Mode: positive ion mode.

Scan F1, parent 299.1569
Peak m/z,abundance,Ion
209.1262,1.000,C9H18N2NaO2+
299.1580,0.231,C12H24N2NaO5+ (precursor)
167.1156,0.193,C7H16N2NaO+
185.1135,0.102,
203.1241,0.100,
86.0965,0.083,C5H12N+
213.1237,0.067,C10H17N2O3+
210.1297,0.047,
263.1363,0.039,
204.1256,0.029,
239.1372,0.027,
221.1266,0.023,
113.0209,0.023,
179.1157,0.023,
Result: Likely formula C12H24N2O5 ([M+Na]+, ion C12H24N2NaO5+). This ion alone may not settle the call. (p = 0.92). RT = 0.3 min

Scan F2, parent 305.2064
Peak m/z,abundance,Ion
251.1754,1.000,C14H23N2O2+
86.0965,0.235,C5H12N+
287.1960,0.228,C14H27N2O4+
142.1228,0.143,C8H16NO+
178.1227,0.132,C11H16NO+
159.1493,0.113,C8H19N2O+
305.2064,0.112,C14H29N2O5+ (precursor)
84.0809,0.077,C5H10N+
252.1785,0.069,
269.1857,0.057,C14H25N2O3+
110.0601,0.056,C6H8NO+
174.1602,0.055,
191.0765,0.047,
145.1336,0.041,C7H17N2O+
86.0601,0.040,
157.1338,0.036,
185.1651,0.031,
140.1070,0.028,
195.1493,0.024,
215.1757,0.023,
128.1071,0.023,
125.0597,0.022,
147.0502,0.022,
95.0491,0.020,
Result: Best ion formula, uncertain: C14H29N2O5+. (p = 0.68). RT = 0.4 min

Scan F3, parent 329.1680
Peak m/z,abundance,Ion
209.1261,1.000,C9H18N2NaO2+
329.1716,0.289,C13H26N2NaO6+ (precursor)
239.1157,0.149,
167.1156,0.135,C7H16N2NaO+
143.0316,0.048,C4H8NaO4+
293.1470,0.048,
210.1295,0.047,
179.1156,0.028,
225.1001,0.028,
183.0895,0.020,
Result: Likely formula C13H26N2O6 ([M+Na]+, ion C13H26N2NaO6+). (p = 0.98). RT = 0.3 min.
Ranked candidates for C13H26N2O6 [M+Na]+: CC(=O)NCCCCCNC(C=O)C(O)C(O)C(O)CO (in silico) 0.05 | CC(=O)NCCCCCNC1OC(CO)C(O)C(O)C1O (in silico) 0.05 | CC(=O)NCCCCCNC1C(O)OC(CO)C(O)C1O (in silico) 0.03 | not listed 0.87

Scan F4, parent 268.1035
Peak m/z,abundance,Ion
152.0567,1.000,C5H6N5O+
136.0618,0.389,C5H6N5+
137.0458,0.165,C5H5N4O+
86.0965,0.036,
117.0546,0.035,
268.1037,0.032,C10H14N5O4+ (precursor)
132.1019,0.025,
153.0600,0.022,
Result: Likely formula C10H13N5O4 ([M+H]+, ion C10H14N5O4+). (p = 0.98). RT = 0.4 min.
Ranked candidates for C10H13N5O4 [M+H]+: 2'-Deoxyguanosine, N=c1nc(O)c2ncn(C3CC(O)C(CO)O3)c2[nH]1 0.14 | not listed 0.86

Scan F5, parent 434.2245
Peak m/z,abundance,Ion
434.2257,1.000,C17H32N5O8+ (precursor)
70.0654,0.440,C4H8N+
337.1714,0.188,C12H25N4O7+
112.0869,0.186,C5H10N3+
232.1181,0.185,
272.1715,0.183,C11H22N5O3+
314.1817,0.178,
398.2036,0.155,C17H28N5O6+
339.1553,0.148,C16H23N2O6+
303.1205,0.141,C15H17N3O4+•
145.1336,0.129,C7H17N2O+
211.1078,0.126,C10H15N2O3+
326.1821,0.110,
214.1076,0.089,
298.1970,0.083,C11H28N3O6+
175.1190,0.077,C6H15N4O2+
60.0561,0.068,
213.1234,0.063,C10H17N2O3+
112.0757,0.061,C6H10NO+
416.2149,0.061,C17H30N5O7+
114.1026,0.059,C5H12N3+
116.0706,0.053,C5H10NO2+
86.0965,0.043,C5H12N+
217.1296,0.037,C8H17N4O3+
319.1609,0.037,C12H23N4O6+
84.0809,0.036,C5H10N+
257.1605,0.034,C11H21N4O3+
173.1395,0.033,C7H17N4O+
196.0969,0.032,C10H14NO3+
142.0864,0.032,C7H12NO2+
381.1770,0.030,C17H25N4O6+
128.1069,0.029,C7H14NO+
169.0972,0.028,C8H13N2O2+
185.1133,0.027,
290.1215,0.027,
321.1588,0.027,
Result: Likely formula C17H31N5O8 ([M+H]+, ion C17H32N5O8+). Likely class: Carboxylic acids and derivatives. (p = 0.96). RT = 0.3 min

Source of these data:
Source: Homo sapiens
Mass spectrometer: Q Exactive
Study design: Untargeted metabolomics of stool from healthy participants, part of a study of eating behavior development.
Clinical group: healthy
Method: C18 RP-UHPLC, Q Exactive, positive mode
Material: stool
Extract: ethanol-water (9:1)
Title: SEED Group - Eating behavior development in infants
